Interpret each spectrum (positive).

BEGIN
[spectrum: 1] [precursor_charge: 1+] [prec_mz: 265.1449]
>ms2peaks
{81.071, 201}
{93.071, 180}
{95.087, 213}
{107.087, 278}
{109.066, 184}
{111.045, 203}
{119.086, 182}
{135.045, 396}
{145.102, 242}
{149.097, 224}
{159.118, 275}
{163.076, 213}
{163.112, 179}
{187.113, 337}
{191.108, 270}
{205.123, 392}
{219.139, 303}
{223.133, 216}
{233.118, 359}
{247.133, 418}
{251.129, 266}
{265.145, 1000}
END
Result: Ion formula C15H21O4+; adduct and structure open. (p = 1.00). Retention 448 s.
Peaks: m/z 265.145 C15H21O4+ (precursor) | m/z 251.129 C14H19O4+ loss of CH2 | m/z 247.133 C15H19O3+ loss of H2O | m/z 233.118 C14H17O3+ loss of CH4O | m/z 223.133 C13H19O3+ loss of C2H2O | m/z 219.139 C14H19O2+ loss of CH2O2 | m/z 205.123 C13H17O2+ loss of C2H4O2 | m/z 191.108 C12H15O2+ loss of C3H6O2 | m/z 187.113 C13H15O+ loss of C2H6O3 | m/z 163.112 C11H15O+ | m/z 163.076 C10H11O2+ | m/z 159.118 C12H15+ | m/z 149.097 C10H13O+ | m/z 145.102 C11H13+ | m/z 135.045 C8H7O2+ | m/z 119.086 C9H11+ | m/z 111.045 C6H7O2+ | m/z 109.066 C7H9O+ | m/z 107.087 C8H11+ | m/z 95.087 C7H11+ | m/z 93.071 C7H9+ | m/z 81.071 C6H9+

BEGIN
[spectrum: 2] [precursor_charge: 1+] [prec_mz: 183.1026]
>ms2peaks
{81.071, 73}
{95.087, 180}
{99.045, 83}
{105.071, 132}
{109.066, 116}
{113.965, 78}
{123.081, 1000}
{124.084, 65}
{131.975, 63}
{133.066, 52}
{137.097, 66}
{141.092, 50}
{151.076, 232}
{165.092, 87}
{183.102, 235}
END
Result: Ion formula C10H15O3+; adduct and structure open. (p = 0.98). Retention 450 s.
Peaks: m/z 183.102 C10H15O3+ (precursor) | m/z 165.092 C10H13O2+ loss of H2O | m/z 151.076 C9H11O2+ loss of CH4O | m/z 141.092 C8H13O2+ loss of C2H2O | m/z 137.097 C9H13O+ loss of CH2O2 | m/z 133.066 C9H9O+ loss of CH6O2 | m/z 109.066 C7H9O+ loss of C3H6O2 | m/z 105.071 C8H9+ loss of C2H6O3 | m/z 99.045 C5H7O2+ loss of C5H8O | m/z 95.087 C7H11+ loss of C3H4O3 | m/z 81.071 C6H9+

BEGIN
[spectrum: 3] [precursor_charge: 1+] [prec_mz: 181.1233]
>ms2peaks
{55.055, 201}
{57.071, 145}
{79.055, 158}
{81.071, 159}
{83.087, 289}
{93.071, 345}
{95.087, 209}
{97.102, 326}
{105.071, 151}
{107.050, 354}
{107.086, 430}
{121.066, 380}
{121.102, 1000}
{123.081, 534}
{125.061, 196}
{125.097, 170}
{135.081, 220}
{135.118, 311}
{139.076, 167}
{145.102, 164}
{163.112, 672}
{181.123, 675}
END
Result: Ion formula C11H17O2+; adduct and structure open. (p = 1.00). Retention 450 s.
Peaks: m/z 181.123 C11H17O2+ (precursor) | m/z 163.112 C11H15O+ loss of H2O | m/z 145.102 C11H13+ loss of 2 H2O | m/z 139.076 C8H11O2+ loss of C3H6 | m/z 135.118 C10H15+ loss of CH2O2 | m/z 125.097 C8H13O+ loss of C3H4O | m/z 125.061 C7H9O2+ loss of C4H8 | m/z 121.066 C8H9O+ loss of C3H8O | m/z 107.086 C8H11+ loss of C3H6O2 | m/z 107.050 C7H7O+ loss of C4H10O | m/z 105.071 C8H9+ loss of C3H8O2 | m/z 97.102 C7H13+ loss of C4H4O2 | m/z 95.087 C7H11+ loss of C4H6O2 | m/z 93.071 C7H9+ loss of C4H8O2 | m/z 83.087 C6H11+ loss of C5H6O2 | m/z 81.071 C6H9+ | m/z 79.055 C6H7+ | m/z 57.071 C4H9+ | m/z 55.055 C4H7+

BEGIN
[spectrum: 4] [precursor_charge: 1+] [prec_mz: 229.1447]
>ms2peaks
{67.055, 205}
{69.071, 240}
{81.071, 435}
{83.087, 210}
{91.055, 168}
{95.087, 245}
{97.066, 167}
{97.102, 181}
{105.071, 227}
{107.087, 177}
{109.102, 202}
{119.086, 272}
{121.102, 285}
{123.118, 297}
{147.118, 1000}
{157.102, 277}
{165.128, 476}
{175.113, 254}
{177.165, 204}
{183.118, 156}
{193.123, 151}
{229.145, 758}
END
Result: [M+H]+ of C12H20O4. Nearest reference: FA 12:2;O2; the fit is partial. Retention 451 s.
Peaks: m/z 229.145 C12H21O4+ (precursor) | m/z 193.123 C12H17O2+ loss of 2 H2O | m/z 175.113 C12H15O+ loss of 3 H2O | m/z 165.128 C11H17O+ loss of CH2O2 + H2O | m/z 157.102 C12H13+ loss of H8O4 | m/z 147.118 C11H15+ loss of CH6O4 | m/z 123.118 C9H15+ | m/z 119.086 C9H11+ | m/z 109.102 C8H13+ | m/z 107.087 C8H11+ | m/z 105.071 C8H9+ | m/z 97.066 C6H9O+ | m/z 95.087 C7H11+ | m/z 91.055 C7H7+ | m/z 83.087 C6H11+ | m/z 81.071 C6H9+ | m/z 69.071 C5H9+ | m/z 67.055 C5H7+

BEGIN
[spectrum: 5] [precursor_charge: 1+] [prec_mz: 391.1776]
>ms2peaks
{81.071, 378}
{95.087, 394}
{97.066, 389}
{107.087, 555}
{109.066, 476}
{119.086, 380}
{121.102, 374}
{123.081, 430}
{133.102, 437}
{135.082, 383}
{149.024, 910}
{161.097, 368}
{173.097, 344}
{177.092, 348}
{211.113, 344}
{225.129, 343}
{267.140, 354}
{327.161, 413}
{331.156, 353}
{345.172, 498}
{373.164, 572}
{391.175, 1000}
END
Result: Likely formula C21H26O7 ([M+H]+, ion C21H27O7+). (p = 0.92). Retention 452 s.
Peaks: m/z 391.175 C21H27O7+ (precursor) | m/z 345.172 C20H25O5+ loss of CH2O2 | m/z 331.156 C19H23O5+ loss of C2H4O2 | m/z 327.161 C20H23O4+ loss of CH2O2 + H2O | m/z 267.140 C18H19O2+ | m/z 225.129 C16H17O+ | m/z 211.113 C15H15O+ | m/z 177.092 C11H13O2+ | m/z 173.097 C12H13O+ | m/z 161.097 C11H13O+ | m/z 149.024 C8H5O3+ | m/z 119.086 C9H11+ | m/z 109.066 C7H9O+ | m/z 107.087 C8H11+ | m/z 97.066 C6H9O+ | m/z 95.087 C7H11+ | m/z 81.071 C6H9+

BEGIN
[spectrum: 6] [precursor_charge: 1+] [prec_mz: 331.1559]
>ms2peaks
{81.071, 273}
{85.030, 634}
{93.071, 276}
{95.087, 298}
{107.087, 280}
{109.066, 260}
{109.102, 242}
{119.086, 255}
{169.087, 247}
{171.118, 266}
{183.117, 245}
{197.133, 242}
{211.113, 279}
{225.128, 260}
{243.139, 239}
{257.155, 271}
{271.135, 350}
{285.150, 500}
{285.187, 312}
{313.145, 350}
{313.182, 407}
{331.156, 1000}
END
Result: Ion formula C19H23O5+; adduct and structure open. (p = 1.00). Retention 452 s.
Peaks: m/z 331.156 C19H23O5+ (precursor) | m/z 313.145 C19H21O4+ loss of H2O | m/z 285.150 C18H21O3+ loss of CH2O2 | m/z 271.135 C17H19O3+ loss of C2H4O2 | m/z 257.155 C17H21O2+ loss of C2H2O3 | m/z 243.139 C16H19O2+ loss of C3H4O3 | m/z 225.128 C16H17O+ | m/z 211.113 C15H15O+ | m/z 197.133 C15H17+ | m/z 183.117 C14H15+ | m/z 171.118 C13H15+ | m/z 169.087 C9H13O3+ | m/z 119.086 C9H11+ | m/z 109.102 C8H13+ | m/z 109.066 C7H9O+ | m/z 107.087 C8H11+ | m/z 95.087 C7H11+ | m/z 93.071 C7H9+ | m/z 85.030 C4H5O2+ | m/z 81.071 C6H9+

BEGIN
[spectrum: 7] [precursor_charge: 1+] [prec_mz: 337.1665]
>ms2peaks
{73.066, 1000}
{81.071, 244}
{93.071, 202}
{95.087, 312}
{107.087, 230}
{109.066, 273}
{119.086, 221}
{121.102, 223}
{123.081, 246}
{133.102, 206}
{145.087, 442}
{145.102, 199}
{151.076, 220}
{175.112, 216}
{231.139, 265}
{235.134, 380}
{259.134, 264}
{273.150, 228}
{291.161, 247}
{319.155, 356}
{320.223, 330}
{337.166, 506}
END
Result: Likely formula C18H24O6 ([M+H]+, ion C18H25O6+). (p = 0.84). Retention 453 s.
Peaks: m/z 337.166 C18H25O6+ (precursor) | m/z 319.155 C18H23O5+ loss of H2O | m/z 291.161 C17H23O4+ loss of CH2O2 | m/z 273.150 C17H21O3+ loss of CH2O2 + H2O | m/z 259.134 C16H19O3+ loss of C2H6O3 | m/z 235.134 C14H19O3+ | m/z 231.139 C15H19O2+ | m/z 175.112 C12H15O+ | m/z 151.076 C9H11O2+ | m/z 145.102 C11H13+ | m/z 145.087 C7H13O3+ | m/z 119.086 C9H11+ | m/z 109.066 C7H9O+ | m/z 107.087 C8H11+ | m/z 95.087 C7H11+ | m/z 93.071 C7H9+ | m/z 81.071 C6H9+ | m/z 73.066 C4H9O+

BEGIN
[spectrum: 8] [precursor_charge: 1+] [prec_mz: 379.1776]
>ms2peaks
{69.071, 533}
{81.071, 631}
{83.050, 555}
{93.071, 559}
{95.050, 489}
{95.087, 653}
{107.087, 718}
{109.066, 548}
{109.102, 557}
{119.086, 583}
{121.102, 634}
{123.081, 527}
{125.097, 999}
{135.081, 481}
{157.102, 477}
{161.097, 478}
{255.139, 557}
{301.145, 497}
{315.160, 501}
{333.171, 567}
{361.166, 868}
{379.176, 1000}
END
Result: Likely formula C20H26O7 ([M+H]+, ion C20H27O7+). (p = 0.85). Retention 454 s.
Peaks: m/z 379.176 C20H27O7+ (precursor) | m/z 361.166 C20H25O6+ loss of H2O | m/z 333.171 C19H25O5+ loss of CH2O2 | m/z 315.160 C19H23O4+ loss of CH2O2 + H2O | m/z 301.145 C18H21O4+ loss of C2H6O3 | m/z 255.139 C17H19O2+ | m/z 161.097 C11H13O+ | m/z 157.102 C12H13+ | m/z 125.097 C8H13O+ | m/z 119.086 C9H11+ | m/z 109.102 C8H13+ | m/z 109.066 C7H9O+ | m/z 107.087 C8H11+ | m/z 95.087 C7H11+ | m/z 95.050 C6H7O+ | m/z 93.071 C7H9+ | m/z 83.050 C5H7O+ | m/z 81.071 C6H9+ | m/z 69.071 C5H9+

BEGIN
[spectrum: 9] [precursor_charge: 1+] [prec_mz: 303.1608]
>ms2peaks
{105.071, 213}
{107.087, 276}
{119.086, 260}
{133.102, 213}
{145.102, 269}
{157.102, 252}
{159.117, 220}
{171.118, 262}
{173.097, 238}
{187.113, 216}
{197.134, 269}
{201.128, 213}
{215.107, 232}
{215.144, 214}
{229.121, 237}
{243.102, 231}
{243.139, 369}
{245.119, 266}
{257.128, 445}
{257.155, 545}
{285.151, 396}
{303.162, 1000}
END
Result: Ion formula C18H23O4+; adduct and structure open. (p = 1.00). Retention 454 s.
Peaks: m/z 303.162 C18H23O4+ (precursor) | m/z 285.151 C18H21O3+ loss of H2O | m/z 257.155 C17H21O2+ loss of CH2O2 | m/z 245.119 C15H17O3+ loss of C3H6O | m/z 243.139 C16H19O2+ loss of C2H4O2 | m/z 243.102 C15H15O3+ loss of C3H8O | m/z 215.144 C15H19O+ loss of C3H4O3 | m/z 215.107 C14H15O2+ loss of C4H8O2 | m/z 201.128 C14H17O+ | m/z 197.134 C15H17+ | m/z 187.113 C13H15O+ | m/z 173.097 C12H13O+ | m/z 171.118 C13H15+ | m/z 159.117 C12H15+ | m/z 157.102 C12H13+ | m/z 145.102 C11H13+ | m/z 119.086 C9H11+ | m/z 107.087 C8H11+ | m/z 105.071 C8H9+

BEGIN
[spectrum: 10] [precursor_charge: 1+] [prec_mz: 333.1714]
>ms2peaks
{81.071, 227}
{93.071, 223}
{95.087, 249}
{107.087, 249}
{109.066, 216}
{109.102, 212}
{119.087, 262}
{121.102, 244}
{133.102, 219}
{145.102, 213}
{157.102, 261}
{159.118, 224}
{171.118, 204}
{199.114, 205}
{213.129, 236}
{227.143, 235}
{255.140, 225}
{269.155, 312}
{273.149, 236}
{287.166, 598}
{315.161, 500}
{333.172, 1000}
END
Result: Ion formula C19H25O5+; adduct and structure open. (p = 1.00). Retention 455 s.
Peaks: m/z 333.172 C19H25O5+ (precursor) | m/z 315.161 C19H23O4+ loss of H2O | m/z 287.166 C18H23O3+ loss of CH2O2 | m/z 273.149 C17H21O3+ loss of C2H4O2 | m/z 269.155 C18H21O2+ loss of CH2O2 + H2O | m/z 255.140 C17H19O2+ loss of C2H6O3 | m/z 227.143 C16H19O+ | m/z 213.129 C15H17O+ | m/z 199.114 C14H15O+ | m/z 171.118 C13H15+ | m/z 159.118 C12H15+ | m/z 157.102 C12H13+ | m/z 145.102 C11H13+ | m/z 119.087 C9H11+ | m/z 109.102 C8H13+ | m/z 109.066 C7H9O+ | m/z 107.087 C8H11+ | m/z 95.087 C7H11+ | m/z 93.071 C7H9+ | m/z 81.071 C6H9+

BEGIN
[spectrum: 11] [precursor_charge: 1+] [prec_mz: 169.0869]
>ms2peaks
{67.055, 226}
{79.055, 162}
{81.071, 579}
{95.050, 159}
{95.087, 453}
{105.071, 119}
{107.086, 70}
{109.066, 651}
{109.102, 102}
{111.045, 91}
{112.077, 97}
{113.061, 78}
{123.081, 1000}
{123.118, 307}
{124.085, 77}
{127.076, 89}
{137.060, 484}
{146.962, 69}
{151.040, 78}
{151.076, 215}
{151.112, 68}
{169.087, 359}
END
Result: Ion formula C9H13O3+; adduct and structure open. (p = 1.00). Retention 455 s.
Peaks: m/z 169.087 C9H13O3+ (precursor) | m/z 151.076 C9H11O2+ loss of H2O | m/z 137.060 C8H9O2+ loss of CH4O | m/z 127.076 C7H11O2+ loss of C2H2O | m/z 113.061 C6H9O2+ loss of C3H4O | m/z 111.045 C6H7O2+ loss of C3H6O | m/z 109.066 C7H9O+ loss of C2H4O2 | m/z 107.086 C8H11+ loss of CH2O3 | m/z 105.071 C8H9+ loss of CH2O2 + H2O | m/z 95.087 C7H11+ loss of C2H2O3 | m/z 95.050 C6H7O+ loss of C3H6O2 | m/z 81.071 C6H9+ loss of C3H4O3 | m/z 79.055 C6H7+ loss of C3H6O3 | m/z 67.055 C5H7+

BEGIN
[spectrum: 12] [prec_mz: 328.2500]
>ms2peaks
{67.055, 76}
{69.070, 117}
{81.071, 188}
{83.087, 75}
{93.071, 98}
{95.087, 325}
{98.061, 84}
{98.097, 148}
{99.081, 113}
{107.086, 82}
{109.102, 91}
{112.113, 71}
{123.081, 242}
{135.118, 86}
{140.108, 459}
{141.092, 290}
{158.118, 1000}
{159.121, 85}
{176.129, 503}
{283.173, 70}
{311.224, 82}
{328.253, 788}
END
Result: Not annotated. Retention 457 s.

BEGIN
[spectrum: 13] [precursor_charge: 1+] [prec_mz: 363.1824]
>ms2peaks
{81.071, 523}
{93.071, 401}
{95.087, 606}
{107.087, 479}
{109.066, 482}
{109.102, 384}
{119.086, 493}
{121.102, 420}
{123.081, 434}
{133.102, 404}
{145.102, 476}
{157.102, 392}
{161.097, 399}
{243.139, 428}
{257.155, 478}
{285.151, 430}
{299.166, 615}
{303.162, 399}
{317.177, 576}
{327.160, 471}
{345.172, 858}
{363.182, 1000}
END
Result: Likely formula C20H26O6 ([M+H]+, ion C20H27O6+). (p = 0.83). Retention 458 s.
Peaks: m/z 363.182 C20H27O6+ (precursor) | m/z 345.172 C20H25O5+ loss of H2O | m/z 327.160 C20H23O4+ loss of 2 H2O | m/z 317.177 C19H25O4+ loss of CH2O2 | m/z 303.162 C18H23O4+ loss of C2H4O2 | m/z 299.166 C19H23O3+ loss of CH2O2 + H2O | m/z 285.151 C18H21O3+ loss of C2H6O3 | m/z 257.155 C17H21O2+ | m/z 243.139 C16H19O2+ | m/z 161.097 C11H13O+ | m/z 157.102 C12H13+ | m/z 145.102 C11H13+ | m/z 119.086 C9H11+ | m/z 109.102 C8H13+ | m/z 109.066 C7H9O+ | m/z 107.087 C8H11+ | m/z 95.087 C7H11+ | m/z 93.071 C7H9+ | m/z 81.071 C6H9+

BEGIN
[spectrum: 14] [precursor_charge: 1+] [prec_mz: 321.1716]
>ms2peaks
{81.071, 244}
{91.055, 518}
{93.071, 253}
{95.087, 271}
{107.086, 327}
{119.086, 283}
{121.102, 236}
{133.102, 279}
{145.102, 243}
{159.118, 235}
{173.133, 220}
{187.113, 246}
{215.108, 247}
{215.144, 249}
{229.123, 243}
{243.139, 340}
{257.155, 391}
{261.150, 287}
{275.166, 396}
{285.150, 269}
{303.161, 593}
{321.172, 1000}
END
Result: Likely formula C18H24O5 ([M+H]+, ion C18H25O5+). (p = 0.87). Retention 458 s.
Peaks: m/z 321.172 C18H25O5+ (precursor) | m/z 303.161 C18H23O4+ loss of H2O | m/z 285.150 C18H21O3+ loss of 2 H2O | m/z 275.166 C17H23O3+ loss of CH2O2 | m/z 261.150 C16H21O3+ loss of C2H4O2 | m/z 257.155 C17H21O2+ loss of CH2O2 + H2O | m/z 243.139 C16H19O2+ loss of C2H6O3 | m/z 229.123 C15H17O2+ loss of C3H8O3 | m/z 215.144 C15H19O+ | m/z 215.108 C14H15O2+ | m/z 187.113 C13H15O+ | m/z 173.133 C13H17+ | m/z 159.118 C12H15+ | m/z 145.102 C11H13+ | m/z 119.086 C9H11+ | m/z 107.086 C8H11+ | m/z 95.087 C7H11+ | m/z 93.071 C7H9+ | m/z 91.055 C7H7+ | m/z 81.071 C6H9+

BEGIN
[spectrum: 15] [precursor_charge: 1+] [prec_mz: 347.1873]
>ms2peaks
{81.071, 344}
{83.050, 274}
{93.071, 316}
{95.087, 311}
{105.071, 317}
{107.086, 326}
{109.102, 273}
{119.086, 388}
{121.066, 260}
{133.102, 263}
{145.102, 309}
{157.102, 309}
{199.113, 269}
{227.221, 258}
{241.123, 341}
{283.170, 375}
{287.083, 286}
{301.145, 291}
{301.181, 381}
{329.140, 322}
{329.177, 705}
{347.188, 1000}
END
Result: Ion formula C20H27O5+; adduct and structure open. (p = 1.00). Retention 458 s.
Peaks: m/z 347.188 C20H27O5+ (precursor) | m/z 329.177 C20H25O4+ loss of H2O | m/z 301.181 C19H25O3+ loss of CH2O2 | m/z 301.145 C18H21O4+ loss of C2H6O | m/z 283.170 C19H23O2+ loss of CH2O2 + H2O | m/z 241.123 C16H17O2+ | m/z 199.113 C14H15O+ | m/z 157.102 C12H13+ | m/z 145.102 C11H13+ | m/z 121.066 C8H9O+ | m/z 119.086 C9H11+ | m/z 109.102 C8H13+ | m/z 107.086 C8H11+ | m/z 105.071 C8H9+ | m/z 95.087 C7H11+ | m/z 93.071 C7H9+ | m/z 83.050 C5H7O+ | m/z 81.071 C6H9+

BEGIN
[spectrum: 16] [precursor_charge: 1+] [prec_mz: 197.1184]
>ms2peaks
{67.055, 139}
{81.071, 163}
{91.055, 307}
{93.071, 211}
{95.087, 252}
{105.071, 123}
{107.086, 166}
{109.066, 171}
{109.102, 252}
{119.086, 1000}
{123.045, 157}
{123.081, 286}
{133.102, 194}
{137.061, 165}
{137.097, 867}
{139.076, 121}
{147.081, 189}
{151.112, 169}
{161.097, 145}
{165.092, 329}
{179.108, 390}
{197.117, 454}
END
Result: Ion formula C11H17O3+; adduct and structure open. (p = 1.00). Retention 458 s.
Peaks: m/z 197.117 C11H17O3+ (precursor) | m/z 179.108 C11H15O2+ loss of H2O | m/z 165.092 C10H13O2+ loss of CH4O | m/z 161.097 C11H13O+ loss of 2 H2O | m/z 151.112 C10H15O+ loss of CH2O2 | m/z 147.081 C10H11O+ loss of CH6O2 | m/z 139.076 C8H11O2+ loss of C3H6O | m/z 137.097 C9H13O+ loss of C2H4O2 | m/z 137.061 C8H9O2+ loss of C3H8O | m/z 123.045 C7H7O2+ loss of C4H10O | m/z 119.086 C9H11+ loss of C2H6O3 | m/z 109.102 C8H13+ loss of C3H4O3 | m/z 109.066 C7H9O+ loss of C4H8O2 | m/z 107.086 C8H11+ loss of C3H6O3 | m/z 105.071 C8H9+ loss of C3H8O3 | m/z 95.087 C7H11+ | m/z 93.071 C7H9+ | m/z 91.055 C7H7+ | m/z 81.071 C6H9+ | m/z 67.055 C5H7+

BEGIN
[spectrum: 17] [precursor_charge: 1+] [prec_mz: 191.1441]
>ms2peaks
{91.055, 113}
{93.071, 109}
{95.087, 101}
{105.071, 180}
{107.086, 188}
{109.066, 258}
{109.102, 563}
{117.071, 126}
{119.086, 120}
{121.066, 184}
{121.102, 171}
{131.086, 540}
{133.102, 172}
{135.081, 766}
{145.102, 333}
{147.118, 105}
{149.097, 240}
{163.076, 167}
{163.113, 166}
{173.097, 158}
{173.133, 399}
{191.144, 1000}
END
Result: Ion formula C13H19O+; adduct and structure open. (p = 1.00). Retention 460 s.
Candidates for C13H18O [M+H]+, with the chance of each: 4-(2,6,6-trimethylcyclohex-2-en-1-ylidene)but-3-en-2-one, CC(=O)C=C=C1C(C)=CCCC1(C)C 0.16 | 4-(6,6-dimethyl-2-bicyclo[3.1.1]hept-2-enyl)but-3-en-2-one, CC(=O)C=CC1=CCC2CC1C2(C)C 0.08 | not listed 0.76
Peaks: m/z 191.144 C13H19O+ (precursor) | m/z 173.133 C13H17+ loss of H2O | m/z 163.113 C11H15O+ loss of C2H4 | m/z 149.097 C10H13O+ loss of C3H6 | m/z 147.118 C11H15+ loss of C2H4O | m/z 145.102 C11H13+ loss of C2H6O | m/z 131.086 C10H11+ loss of C3H8O | m/z 121.066 C8H9O+ loss of C5H10 | m/z 119.086 C9H11+ loss of C4H8O | m/z 117.071 C9H9+ loss of C4H10O | m/z 109.102 C8H13+ loss of C5H6O | m/z 109.066 C7H9O+ loss of C6H10 | m/z 107.086 C8H11+ loss of C5H8O | m/z 105.071 C8H9+ loss of C5H10O | m/z 95.087 C7H11+ loss of C6H8O | m/z 93.071 C7H9+ loss of C6H10O | m/z 91.055 C7H7+

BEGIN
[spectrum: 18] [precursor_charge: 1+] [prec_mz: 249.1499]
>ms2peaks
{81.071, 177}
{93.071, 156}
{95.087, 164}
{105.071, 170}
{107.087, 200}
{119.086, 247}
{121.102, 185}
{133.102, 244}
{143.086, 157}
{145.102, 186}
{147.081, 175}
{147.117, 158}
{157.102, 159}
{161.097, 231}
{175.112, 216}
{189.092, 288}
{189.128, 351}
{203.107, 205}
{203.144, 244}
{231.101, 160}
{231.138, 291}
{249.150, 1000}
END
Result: Ion formula C15H21O3+; adduct and structure open. (p = 1.00). Retention 461 s.
Peaks: m/z 249.150 C15H21O3+ (precursor) | m/z 231.138 C15H19O2+ loss of H2O | m/z 203.144 C14H19O+ loss of CH2O2 | m/z 203.107 C13H15O2+ loss of C2H6O | m/z 189.128 C13H17O+ loss of C2H4O2 | m/z 189.092 C12H13O2+ loss of C3H8O | m/z 175.112 C12H15O+ loss of C3H6O2 | m/z 161.097 C11H13O+ loss of C4H8O2 | m/z 157.102 C12H13+ loss of C3H8O3 | m/z 147.117 C11H15+ | m/z 147.081 C10H11O+ | m/z 145.102 C11H13+ | m/z 143.086 C11H11+ | m/z 119.086 C9H11+ | m/z 107.087 C8H11+ | m/z 105.071 C8H9+ | m/z 95.087 C7H11+ | m/z 93.071 C7H9+ | m/z 81.071 C6H9+

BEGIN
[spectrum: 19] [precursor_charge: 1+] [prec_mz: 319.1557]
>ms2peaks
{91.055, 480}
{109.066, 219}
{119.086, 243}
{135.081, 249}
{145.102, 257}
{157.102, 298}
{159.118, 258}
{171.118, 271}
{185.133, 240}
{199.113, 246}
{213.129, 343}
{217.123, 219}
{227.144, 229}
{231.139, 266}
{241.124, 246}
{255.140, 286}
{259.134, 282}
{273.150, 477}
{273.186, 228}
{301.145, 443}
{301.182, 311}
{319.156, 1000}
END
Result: Ion formula C18H23O5+; adduct and structure open. (p = 1.00). Retention 462 s.
Peaks: m/z 319.156 C18H23O5+ (precursor) | m/z 301.145 C18H21O4+ loss of H2O | m/z 273.150 C17H21O3+ loss of CH2O2 | m/z 259.134 C16H19O3+ loss of C2H4O2 | m/z 255.140 C17H19O2+ loss of CH2O2 + H2O | m/z 241.124 C16H17O2+ loss of C2H6O3 | m/z 231.139 C15H19O2+ loss of C3H4O3 | m/z 227.144 C16H19O+ loss of C2H4O4 | m/z 217.123 C14H17O2+ | m/z 213.129 C15H17O+ | m/z 199.113 C14H15O+ | m/z 185.133 C14H17+ | m/z 171.118 C13H15+ | m/z 159.118 C12H15+ | m/z 157.102 C12H13+ | m/z 145.102 C11H13+ | m/z 119.086 C9H11+ | m/z 109.066 C7H9O+ | m/z 91.055 C7H7+

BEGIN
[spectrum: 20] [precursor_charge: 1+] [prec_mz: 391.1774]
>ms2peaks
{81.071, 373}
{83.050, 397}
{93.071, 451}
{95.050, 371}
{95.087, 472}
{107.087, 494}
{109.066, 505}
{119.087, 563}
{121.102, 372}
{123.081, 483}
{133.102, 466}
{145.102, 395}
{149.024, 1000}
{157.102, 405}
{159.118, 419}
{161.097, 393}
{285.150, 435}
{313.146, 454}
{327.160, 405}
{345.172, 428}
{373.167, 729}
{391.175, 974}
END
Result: Likely formula C21H26O7 ([M+H]+, ion C21H27O7+). (p = 0.91). Retention 462 s.
Candidates for C21H26O7 [M+H]+, with the chance of each: CC1C(C)C23C(OC(=O)C2C)OC24C(=O)OC1C32C(C)C1OC(=O)C(C)C14C 0.06 | COC1C(=O)C=C(C)C2CC3OC(=O)CC4C(C)C(=O)C5(O)OCC34C5C21C 0.04 | not listed 0.90
Peaks: m/z 391.175 C21H27O7+ (precursor) | m/z 373.167 C21H25O6+ loss of H2O | m/z 345.172 C20H25O5+ loss of CH2O2 | m/z 327.160 C20H23O4+ loss of CH2O2 + H2O | m/z 313.146 C19H21O4+ loss of C2H6O3 | m/z 285.150 C18H21O3+ | m/z 161.097 C11H13O+ | m/z 159.118 C12H15+ | m/z 157.102 C12H13+ | m/z 149.024 C8H5O3+ | m/z 145.102 C11H13+ | m/z 119.087 C9H11+ | m/z 109.066 C7H9O+ | m/z 107.087 C8H11+ | m/z 95.087 C7H11+ | m/z 95.050 C6H7O+ | m/z 93.071 C7H9+ | m/z 83.050 C5H7O+ | m/z 81.071 C6H9+

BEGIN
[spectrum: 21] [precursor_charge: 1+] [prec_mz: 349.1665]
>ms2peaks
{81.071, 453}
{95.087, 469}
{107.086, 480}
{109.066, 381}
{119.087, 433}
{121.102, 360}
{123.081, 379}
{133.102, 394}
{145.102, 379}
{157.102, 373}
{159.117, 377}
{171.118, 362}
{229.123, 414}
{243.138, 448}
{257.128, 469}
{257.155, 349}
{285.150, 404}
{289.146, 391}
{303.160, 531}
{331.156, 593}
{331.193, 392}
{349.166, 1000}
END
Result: Ion formula C19H25O6+; adduct and structure open. (p = 1.00). Retention 463 s.
Peaks: m/z 349.166 C19H25O6+ (precursor) | m/z 331.156 C19H23O5+ loss of H2O | m/z 303.160 C18H23O4+ loss of CH2O2 | m/z 289.146 C17H21O4+ loss of C2H4O2 | m/z 285.150 C18H21O3+ loss of CH2O2 + H2O | m/z 257.155 C17H21O2+ loss of C2H4O4 | m/z 243.138 C16H19O2+ | m/z 229.123 C15H17O2+ | m/z 171.118 C13H15+ | m/z 159.117 C12H15+ | m/z 157.102 C12H13+ | m/z 145.102 C11H13+ | m/z 119.087 C9H11+ | m/z 109.066 C7H9O+ | m/z 107.086 C8H11+ | m/z 95.087 C7H11+ | m/z 81.071 C6H9+

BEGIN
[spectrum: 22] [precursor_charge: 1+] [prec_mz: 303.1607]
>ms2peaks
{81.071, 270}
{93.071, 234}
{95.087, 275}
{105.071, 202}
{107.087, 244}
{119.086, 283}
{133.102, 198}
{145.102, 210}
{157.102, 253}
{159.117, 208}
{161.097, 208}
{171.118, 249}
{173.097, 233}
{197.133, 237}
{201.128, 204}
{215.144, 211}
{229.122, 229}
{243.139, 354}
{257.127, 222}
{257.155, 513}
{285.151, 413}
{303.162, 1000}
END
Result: Ion formula C18H23O4+; adduct and structure open. (p = 1.00) Co-elutes with scan 21, which gives this ion as a fragment: possibly formed in the source. Retention 465 s.
Peaks: m/z 303.162 C18H23O4+ (precursor) | m/z 285.151 C18H21O3+ loss of H2O | m/z 257.155 C17H21O2+ loss of CH2O2 | m/z 243.139 C16H19O2+ loss of C2H4O2 | m/z 215.144 C15H19O+ loss of C3H4O3 | m/z 201.128 C14H17O+ | m/z 197.133 C15H17+ | m/z 173.097 C12H13O+ | m/z 171.118 C13H15+ | m/z 161.097 C11H13O+ | m/z 159.117 C12H15+ | m/z 157.102 C12H13+ | m/z 145.102 C11H13+ | m/z 119.086 C9H11+ | m/z 107.087 C8H11+ | m/z 105.071 C8H9+ | m/z 95.087 C7H11+ | m/z 93.071 C7H9+ | m/z 81.071 C6H9+

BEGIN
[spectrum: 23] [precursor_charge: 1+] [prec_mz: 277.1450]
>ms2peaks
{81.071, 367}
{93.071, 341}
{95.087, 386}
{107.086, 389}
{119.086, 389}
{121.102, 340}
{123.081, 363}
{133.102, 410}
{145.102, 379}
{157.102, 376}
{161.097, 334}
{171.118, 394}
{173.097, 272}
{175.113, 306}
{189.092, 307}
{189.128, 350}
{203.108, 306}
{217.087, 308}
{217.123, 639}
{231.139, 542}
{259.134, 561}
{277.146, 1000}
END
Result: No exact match. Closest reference: parthenolide, C=C1C(=O)OC2C1CCC(C)=CCCC1(C)OC21 ([M+H]+ 249.1485), shifted by +27.9949 (+CO). Formula C16H20O4, [M+H]+. The link is tentative. Retention 465 s.
Peaks: m/z 277.146 C16H21O4+ (precursor) | m/z 259.134 C16H19O3+ loss of H2O | m/z 231.139 C15H19O2+ loss of CH2O2 | m/z 217.123 C14H17O2+ loss of C2H4O2 | m/z 217.087 C13H13O3+ loss of C3H8O | m/z 203.108 C13H15O2+ loss of C3H6O2 | m/z 189.128 C13H17O+ loss of C3H4O3 | m/z 189.092 C12H13O2+ loss of C4H8O2 | m/z 175.113 C12H15O+ | m/z 173.097 C12H13O+ | m/z 171.118 C13H15+ | m/z 161.097 C11H13O+ | m/z 157.102 C12H13+ | m/z 145.102 C11H13+ | m/z 119.086 C9H11+ | m/z 107.086 C8H11+ | m/z 95.087 C7H11+ | m/z 93.071 C7H9+ | m/z 81.071 C6H9+

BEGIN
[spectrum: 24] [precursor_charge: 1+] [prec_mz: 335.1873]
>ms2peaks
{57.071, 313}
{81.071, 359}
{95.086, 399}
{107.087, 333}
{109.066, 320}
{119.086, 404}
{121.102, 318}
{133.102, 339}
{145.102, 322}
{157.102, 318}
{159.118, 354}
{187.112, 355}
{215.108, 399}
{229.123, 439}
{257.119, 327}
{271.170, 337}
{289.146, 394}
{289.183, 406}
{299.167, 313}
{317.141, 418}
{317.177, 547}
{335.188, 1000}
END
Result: Ion formula C19H27O5+; adduct and structure open. (p = 1.00). Retention 466 s.
Peaks: m/z 335.188 C19H27O5+ (precursor) | m/z 317.177 C19H25O4+ loss of H2O | m/z 299.167 C19H23O3+ loss of 2 H2O | m/z 289.183 C18H25O3+ loss of CH2O2 | m/z 289.146 C17H21O4+ loss of C2H6O | m/z 271.170 C18H23O2+ loss of CH2O2 + H2O | m/z 257.119 C16H17O3+ loss of C3H10O2 | m/z 229.123 C15H17O2+ | m/z 215.108 C14H15O2+ | m/z 187.112 C13H15O+ | m/z 159.118 C12H15+ | m/z 157.102 C12H13+ | m/z 145.102 C11H13+ | m/z 119.086 C9H11+ | m/z 109.066 C7H9O+ | m/z 107.087 C8H11+ | m/z 95.086 C7H11+ | m/z 81.071 C6H9+ | m/z 57.071 C4H9+

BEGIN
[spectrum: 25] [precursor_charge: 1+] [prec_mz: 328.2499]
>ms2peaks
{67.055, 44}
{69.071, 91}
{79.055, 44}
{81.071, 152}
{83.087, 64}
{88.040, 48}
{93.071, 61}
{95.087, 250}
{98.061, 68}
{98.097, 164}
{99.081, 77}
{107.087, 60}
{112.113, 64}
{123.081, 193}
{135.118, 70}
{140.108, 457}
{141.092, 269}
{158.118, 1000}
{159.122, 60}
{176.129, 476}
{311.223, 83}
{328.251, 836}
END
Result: [M+H]+ of C18H33NO4; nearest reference CC(C)CC1NC(=O)CCCCCCCC(C)OC(=O)CC1O, or a close isomer. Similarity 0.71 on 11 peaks. Retention 468 s.
Peaks: m/z 328.251 C18H34NO4+ (precursor) | m/z 176.129 C8H18NO3+ | m/z 158.118 C8H16NO2+ | m/z 140.108 C8H14NO+ | m/z 135.118 C10H15+ | m/z 112.113 C7H14N+ | m/z 107.087 C8H11+

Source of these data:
Source given for the study: environmental samples
Material: algae extract 45% in marine DOM
Method: laboratory 12
Extract: PPL solid-phase extraction
Project: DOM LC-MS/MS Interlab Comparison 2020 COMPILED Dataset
